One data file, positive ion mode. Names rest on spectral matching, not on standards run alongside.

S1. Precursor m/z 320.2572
105.068|999[C8H9+]  122.095|242[C8H12N+]  117.068|58[C9H9+]  129.069|42[C10H9+]  106.071|38  143.084|33  103.053|33
Annotation: Ion C20H34NO2+, likely [M+H]+ of C20H33NO2; structure open. Retention time: 10.4 min.

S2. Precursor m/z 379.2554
379.256|999[C19H36N2NaO4+ precursor]  155.042|759[C4H8N2NaO3+]  362.230|151[C19H33NNaO4+ (NH3 lost)]  138.015|69[C4H5NNaO3+]  363.232|35  156.045|32  290.247|20  351.231|16
Annotation: Ion C19H36N2NaO4+, likely [M+Na]+ of C19H36N2O4; structure open. Retention time: 10.3 min.
Possible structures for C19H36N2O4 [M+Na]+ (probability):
4-amino-4-oxo-2-(pentadecanoylamino)butanoic acid, CCCCCCCCCCCCCCC(=O)NC(CC(N)=O)C(=O)O (in silico): 9%
none of these: 91%

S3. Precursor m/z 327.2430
144.080|999[C10H10N+]  145.085|188  158.060|108  105.067|73[C8H9+]  95.083|55[C7H11+]  143.071|50  130.063|44[C9H8N+]  149.131|40  97.100|39  167.142|34
Annotation: Ion C21H31N2O+, likely [M+H]+ of C21H30N2O; structure open. Retention time: 10.2 min.

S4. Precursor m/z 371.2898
133.059|999[C4H9N2O3+]  354.263|230[C20H36NO4+ (NH3 lost)]  116.034|157[C4H6NO3+]  95.083|142[C7H11+]  123.115|123[C9H15+]  97.100|118[C7H13+]  256.262|79[C16H34NO+]  221.226|67[C16H29+]  109.102|65[C8H13+]  239.232|60[C16H31O+]
Annotation: C20H38N2O4, [M+H]+: C(CCC)CCCCCCCCCCCC(=O)NC(CC(N)=O)C(=O)O or an isomer (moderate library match). Chain isomers are possible. Retention time: 10.9 min.

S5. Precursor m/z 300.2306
105.068|999[C8H9+]  122.095|148[C8H12N+]  106.072|84  300.231|78[C20H30NO+ precursor]  103.052|53[C8H7+]  148.074|37  179.142|36  95.047|36  97.100|30  95.084|29
Annotation: Ion C20H30NO+, likely [M+H]+ of C20H29NO; structure open. Retention time: 11.1 min.

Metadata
Organism or sample type: Xenorhabdus
Mass spectrometer: impact
Preparation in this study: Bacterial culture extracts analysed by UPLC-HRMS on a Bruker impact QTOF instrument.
Study: Xenorhabdus Photorhabdus GoetheUni
Accession: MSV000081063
